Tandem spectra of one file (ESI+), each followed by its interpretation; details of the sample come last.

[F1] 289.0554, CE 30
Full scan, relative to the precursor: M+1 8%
[289.0555:100] (precursor)
[95.0128:67] (C5H3O2+)
[113.0234:32] (C5H5O3+)
[271.0450:31] (C11H11O8+)
[209.0447:22] (C10H9O5+)
[141.0183:22] (C6H5O4+)
[163.0388:13] (C9H7O3+)
[177.0392:10] (C6H9O6+)
[181.0495:9] (C9H9O4+)
[191.0340:7] (C10H7O4+)
[159.0290:5] (C6H7O5+)
[253.0340:5] (C11H9O7+)
[243.0498:5] (C10H11O7+)
[167.0338:5] (C8H7O4+)
[149.0232:4] (C8H5O3+)
[85.0281:4] (C4H5O2+)
[183.0291:4] (C8H7O5+)
[227.0549:4] (C10H11O6+)
[111.0436:3] (C6H7O2+)
[155.0339:3] (C7H7O4+)
[179.0338:2]
[225.0388:2]
[135.0438:2]
[197.0444:2]
[207.0282:1]
[107.0490:1]
[235.0236:1]
[195.0287:1]
-> Ion formula C11H13O9+; adduct and structure open. It comes off at 197 s.

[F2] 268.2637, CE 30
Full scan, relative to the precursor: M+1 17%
[268.2636:100] (precursor)
[238.2530:13] (C16H32N+)
[250.2529:10] (C17H32N+)
[56.0498:7] (C3H6N+)
[69.0700:5] (C5H9+)
[95.0856:4] (C7H11+)
[81.0699:4] (C6H9+)
[83.0856:4] (C6H11+)
[67.0543:4] (C5H7+)
[55.0546:3] (C4H7+)
[57.0702:3] (C4H9+)
[93.0700:3] (C7H9+)
[97.1011:2] (C7H13+)
[109.1012:2] (C8H13+)
[71.0856:2] (C5H11+)
[79.0543:2] (C6H7+)
[121.1013:2] (C9H13+)
[107.0858:2] (C8H11+)
[82.0653:2] (C5H8N+)
[60.0447:2] (C2H6NO+)
[135.1167:1] (C10H15+)
[58.0290:1] (C2H4NO+)
[96.0810:1] (C6H10N+)
[86.0600:1] (C4H8NO+)
[83.0491:1] (C5H7O+)
[72.0444:1] (C3H6NO+)
[197.1902:1] (C13H25O+)
[251.2378:1] (C17H31O+)
-> Ion formula C17H34NO+; adduct and structure open. It comes off at 193 s.

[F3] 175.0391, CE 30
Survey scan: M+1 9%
[119.0492:100] (C8H7O+)
[91.0543:84] (C7H7+)
[147.0441:63] (C9H7O2+)
[175.0391:38] (precursor)
[157.0398:12]
[145.0285:4] (C9H5O2+)
[160.0517:3]
[129.0337:3]
[89.0387:3]
[65.0388:2]
[103.0543:2]
[117.0335:2]
[132.0203:1]
[77.0386:1]
[143.0496:1]
[133.0284:1]
-> Ion formula C10H7O3+; adduct and structure open. May be an in-source fragment. It comes off at 177 s.

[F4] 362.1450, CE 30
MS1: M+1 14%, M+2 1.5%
[183.0654:100] (C9H11O4+)
[151.0391:23] (C8H7O3+)
[107.0493:14] (C7H7O+)
[124.0521:10]
[85.0284:10] (C4H5O2+)
[327.2866:4]
[127.0388:3]
[97.0285:2]
[139.0756:2]
[183.0957:1]
[145.0494:1]
[79.0543:1]
[61.0285:1]
[69.0335:1]
[183.1015:1]
-> Ion formula C15H24NO9+; adduct and structure open. Likely class: Tannins. It comes off at 171 s.

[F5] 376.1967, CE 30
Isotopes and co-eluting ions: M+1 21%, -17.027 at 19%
[99.0806:100] (C6H11O+)
[127.0754:85] (C7H11O2+)
[183.1382:65] (C11H19O2+)
[71.0857:40] (C5H11+)
[123.1170:7] (C9H15+)
[147.1167:6] (C11H15+)
[165.1274:5] (C11H17O+)
[213.8105:5]
[243.0864:4]
[89.0232:4]
[197.1175:3]
[155.1433:3]
[85.0647:3]
[341.3062:2]
[179.1075:1]
[81.0700:1]
[225.1482:1]
[109.0649:1]
[101.0235:1]
[137.0594:1]
-> C17H30NO8+; most likely C17H26O8 as [M+NH4]+. No structure assigned. It comes off at 178 s.

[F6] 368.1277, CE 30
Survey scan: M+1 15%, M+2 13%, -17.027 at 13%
[189.0482:100] (C10H9N2S+)
[162.0374:13] (C9H8NS+)
[85.0285:8] (C4H5O2+)
[145.0496:4] (C6H9O4+)
[155.0602:3]
[127.0393:2]
[156.0681:2]
[130.0652:2]
[149.0293:2]
[97.0284:1]
-> Ion formula C16H22N3O5S+; adduct and structure open. It comes off at 175 s.

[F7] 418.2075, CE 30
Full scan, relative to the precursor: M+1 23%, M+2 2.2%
[239.1279:100] (C13H19O4+)
[221.1174:39] (C13H17O3+)
[203.1068:18] (C13H15O2+)
[161.0964:9] (C11H13O+)
[85.0285:6] (C4H5O2+)
[193.1224:3]
[137.0960:2]
[207.0646:2]
[109.1012:2]
[139.0756:2]
[165.0546:2]
[175.1116:2]
[179.1067:1]
[145.0495:1]
[123.0805:1]
[125.0598:1]
[163.0749:1]
-> C19H32NO9+; most likely C19H28O9 as [M+NH4]+. No structure assigned. It comes off at 174 s.
Candidates for C19H28O9 [M+NH4]+, with the chance of each: CC(=O)C=CC12OC1(C)C(=O)C(OC1OC(CO)C(O)C(O)C1O)CC2(C)C: 0.21 | Hexose +, CC1=CC(=O)CC(C)(C)C1(O)C=CC(=O)COC1OC(CO)C(O)C(O)C1O: 0.08 | CC(=O)C=CC12OC1(C)C(OC1OC(CO)C(O)C(O)C1O)C(=O)CC2(C)C (in silico): 0.06 | not listed: 0.65

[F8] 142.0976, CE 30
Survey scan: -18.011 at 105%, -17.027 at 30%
[125.0710:100] (C6H9N2O+)
[142.0974:53] (precursor)
[86.0601:38] (C4H8NO+)
[97.0763:4] (C5H9N2+)
[97.1018:4]
[70.0655:4]
[83.0855:3]
[125.0968:3]
[55.0547:3]
[57.0453:3]
[50.0749:2]
-> Ion formula C6H12N3O+; adduct and structure open. It comes off at 174 s.

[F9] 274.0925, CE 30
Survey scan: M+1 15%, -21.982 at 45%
[274.0919:100] (precursor)
[98.0601:100] (C5H8NO+)
[99.0917:7]
[144.0808:2]
[70.0653:2]
[55.0183:2]
-> Ion formula C11H16NO7+; adduct and structure open. Another ion of the same compound would help confirm this. It comes off at 169 s.

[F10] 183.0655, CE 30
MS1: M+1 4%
[151.0390:100] (C8H7O3+)
[107.0492:69] (C7H7O+)
[124.0520:65] (C7H8O2+•)
[183.0652:51] (precursor)
[79.0543:26] (C6H7+)
[123.0443:25] (C7H7O2+)
[95.0492:19] (C6H7O+)
[135.0443:12] (C8H7O2+)
[81.0699:8] (C6H9+)
[155.0703:8] (C8H11O3+)
[137.0596:7] (C8H9O2+)
[125.0598:7] (C7H9O2+)
[113.0235:7] (C5H5O3+)
[109.0650:6] (C7H9O+)
[139.0756:6] (C8H11O2+)
[126.0913:6]
[81.0336:5] (C5H5O+)
[127.0392:4] (C6H7O3+)
[140.0470:4]
[97.0648:4]
[123.0548:4]
[165.0663:3]
[165.0540:3]
[123.0805:3]
[91.0541:3]
[67.0543:3]
[95.0855:3]
[85.0282:2]
-> Ion formula C9H11O4+; adduct and structure open. It comes off at 169 s.

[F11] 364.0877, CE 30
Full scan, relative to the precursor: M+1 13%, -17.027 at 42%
[333.0453:100] (C12H13O11+)
[171.0289:48] (C7H7O5+)
[315.0348:47] (C12H11O10+)
[347.0609:19] (C13H15O11+)
[177.0394:14] (C6H9O6+)
[141.0183:9] (C6H5O4+)
[139.0028:6]
[95.0128:5] (C5H3O2+)
[157.0132:4] (C6H5O5+)
[329.0495:3]
[297.0249:3]
[199.0232:2]
[159.0285:2]
[235.0247:2]
[269.0283:1]
[251.0191:1]
[166.9974:1]
-> C13H18NO11+; most likely C13H14O11 as [M+NH4]+. No structure assigned. It comes off at 178 s.

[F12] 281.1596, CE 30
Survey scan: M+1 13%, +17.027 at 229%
[119.1068:100] (C6H15O2+)
[57.0703:58] (C4H9+)
[63.0443:52] (C2H7O2+)
[85.0287:25] (C4H5O2+)
[184.0689:23]
[246.0685:14]
[130.0658:4]
[95.0855:4] (C7H11+)
[263.8092:4]
[69.0701:4]
[168.8730:3]
[97.0285:3]
[192.9673:3]
-> C12H25O7+; most likely C12H24O7 as [M+H]+. No structure assigned. Likely class: Organooxygen compounds. It comes off at 172 s.
Candidates for C12H24O7 [M+H]+, with the chance of each: 2-(2-butoxyethoxy)-6-(hydroxymethyl)oxane-3,4,5-triol, CCCCOCCOC1OC(CO)C(O)C(O)C1O (in silico): 0.22 | not listed: 0.78

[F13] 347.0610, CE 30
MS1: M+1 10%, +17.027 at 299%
[333.0453:100] (C12H13O11+)
[171.0288:63] (C7H7O5+)
[315.0347:43] (C12H11O10+)
[95.0128:15] (C5H3O2+)
[141.0184:14] (C6H5O4+)
[177.0393:14] (C6H9O6+)
[139.0027:13]
[157.0132:11] (C6H5O5+)
[297.0239:5] (C12H9O9+)
[199.0239:4] (C8H7O6+)
[235.0239:4]
[166.9977:4]
[269.0290:3]
[329.0513:3]
[251.0189:3]
[85.0287:2]
[129.0183:2]
[347.0609:2] (precursor)
[140.0105:2]
[113.0232:2]
[311.0388:2]
[159.0288:2]
[301.0548:2]
[111.0077:1]
[209.0079:1]
[55.0182:1]
[255.0134:1]
-> Ion formula C13H15O11+; adduct and structure open. It comes off at 177 s.

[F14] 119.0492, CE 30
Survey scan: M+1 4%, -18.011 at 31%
[91.0544:100] (C7H7+)
[119.0493:96] (precursor)
[65.0387:11] (C5H5+)
[89.0385:7] (C7H5+)
[96.0523:2]
[66.0325:1]
-> Ion formula C8H7O+; adduct and structure open. It comes off at 179 s.

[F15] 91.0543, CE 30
[91.0543:100] (precursor)
[65.0388:15] (C5H5+)
[59.9921:1]
[58.9142:1]
-> Ion formula C7H7+; adduct and structure open. It comes off at 180 s.

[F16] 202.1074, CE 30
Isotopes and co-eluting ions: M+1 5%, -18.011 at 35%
[202.1076:100] (precursor)
[184.0970:32] (C9H14NO3+)
[116.0343:27] (C4H6NO3+)
[142.0863:19] (C7H12NO2+)
[124.0758:16] (C7H10NO+)
[98.0238:13] (C4H4NO2+)
[160.0969:13] (C7H14NO3+)
[72.0445:11] (C3H6NO+)
[100.0394:9] (C4H6NO2+)
[138.1277:8]
[73.0285:7] (C3H5O2+)
[95.0491:5] (C6H7O+)
[174.1126:5] (C8H16NO3+)
[69.0700:5] (C5H9+)
[57.0702:4] (C4H9+)
[87.0806:4] (C5H11O+)
[86.0965:4] (C5H12N+)
[85.0648:3] (C5H9O+)
[166.0865:3] (C9H12NO2+)
[156.1019:3] (C8H14NO2+)
[113.0597:3] (C6H9O2+)
[103.0756:3] (C5H11O2+)
[93.0697:3] (C7H9+)
[132.1019:3] (C6H14NO2+)
[90.0554:2] (C3H8NO2+)
[178.9594:2]
[131.0704:2] (C6H11O3+)
[96.0806:2] (C6H10N+)
-> Ion formula C9H16NO4+; adduct and structure open. Likely class: Organooxygen compounds. It comes off at 199 s.

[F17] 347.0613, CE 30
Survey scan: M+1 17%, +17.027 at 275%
[333.0454:100] (C12H13O11+)
[171.0289:61] (C7H7O5+)
[315.0348:40] (C12H11O10+)
[177.0394:15] (C6H9O6+)
[141.0183:14] (C6H5O4+)
[95.0129:13] (C5H3O2+)
[139.0027:13]
[157.0132:9] (C6H5O5+)
[199.0240:4] (C8H7O6+)
[297.0247:4] (C12H9O9+)
[329.0500:4]
[166.9977:4]
[347.0606:3] (precursor)
[269.0298:3]
[235.0238:3]
[251.0192:3]
[85.0285:2]
[140.0105:2]
[129.0180:2]
[159.0293:2]
[113.0234:2]
[111.0074:2]
[311.0400:1]
[255.0139:1]
[241.0339:1]
[101.0233:1]
[173.0443:1]
[301.0561:1]
-> Ion formula C13H15O11+; adduct and structure open. It comes off at 201 s.

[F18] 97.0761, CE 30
[97.0761:100] (precursor)
[82.0527:5]
[56.0498:4] (C3H6N+)
[69.0338:3]
[69.0449:3] (C3H5N2+)
[70.0652:1] (C4H8N+)
-> Ion formula C5H9N2+; adduct and structure open. It comes off at 180 s.

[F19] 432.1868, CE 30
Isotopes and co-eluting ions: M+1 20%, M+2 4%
[207.0654:100] (C11H11O4+)
[225.0757:50] (C11H13O5+)
[175.0387:18] (C10H7O3+)
[214.2134:7]
[119.0856:7] (C9H11+)
[235.1329:3]
[253.1430:3]
[253.1053:2]
[225.0535:1]
[155.8156:1]
[187.7825:1]
[109.8628:1]
-> C19H30NO10+; most likely C19H26O10 as [M+NH4]+. No structure assigned. It comes off at 178 s.
Candidates for C19H26O10 [M+NH4]+, with the chance of each: CCOC1OC(COC(=O)C=Cc2cc(OC)c(O)c(OC)c2)C(O)C(O)C1O (in silico): 0.13 | CCOC1OC(CO)C(O)C(O)C1OC(=O)C=Cc1cc(OC)c(O)c(OC)c1: 0.05 | not listed: 0.82

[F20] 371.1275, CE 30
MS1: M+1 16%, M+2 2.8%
[130.0652:100] (C9H8N+)
[192.0479:27] (C10H10NOS+)
[85.0285:6] (C4H5O2+)
[172.0757:5] (C11H10NO+)
[320.1133:3]
[292.1182:3]
[176.0709:3]
[145.0497:3]
[127.0390:3]
[97.0285:2]
[274.1082:2]
[209.0700:2]
[214.1697:1]
[207.0656:1]
[302.1030:1]
[147.0641:1]
-> C16H23N2O6S+; most likely C16H19NO6S as [M+NH4]+. No structure assigned. Likely class: Nucleoside and nucleotide analogues. It comes off at 171 s.
Candidates for C16H19NO6S [M+NH4]+, with the chance of each: O=C(S)Cc1cn(C2OC(CO)C(O)C(O)C2O)c2ccccc12 (in silico): 0.16 | O=C(Cc1c[nH]c2ccccc12)SC1OC(CO)C(O)C(O)C1O: 0.11 | not listed: 0.73

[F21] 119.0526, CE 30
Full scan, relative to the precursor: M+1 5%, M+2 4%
[119.0527:100] (precursor)
[55.0546:64] (C4H7+)
[65.0058:12] (CH5OS+)
[91.0544:11]
[91.0213:5] (C3H7OS+)
[62.9902:4] (CH3OS+)
[53.0390:1]
[77.0058:1]
[117.0703:1]
-> Ion formula C5H11OS+; adduct and structure open. It comes off at 193 s.
Candidates for C5H12O2S [M+H-H2O]+, with the chance of each: 1-methylsulfinylbutan-2-ol, CCC(O)CS(C)=O: 0.09 | 3-methylsulfinylbutan-2-ol, CC(O)C(C)S(C)=O: 0.05 | 4-methylsulfinylbutan-2-ol, CC(O)CCS(C)=O (in silico): 0.03 | not listed: 0.83

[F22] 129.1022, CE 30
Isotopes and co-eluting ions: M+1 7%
[129.1023:100] (precursor)
[57.0450:37] (C2H5N2+)
[111.0918:23] (C6H11N2+)
[83.0605:3] (C4H7N2+)
[61.0109:3]
[85.0647:3] (C5H9O+)
[84.0807:1]
[69.0450:1]
[112.0757:1]
[99.0917:1]
[106.1123:1]
-> Ion formula C6H13N2O+; adduct and structure open. It comes off at 197 s.

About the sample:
Sample origin: Arabidopsis thaliana
Mass spectrometer: Thermo Q Exactive HF hybrid Orbitrap
Method: HILIC amide, positive mode
Material: plant tissue
Dataset: Arabidopsis Nit1 knockout metabolomics
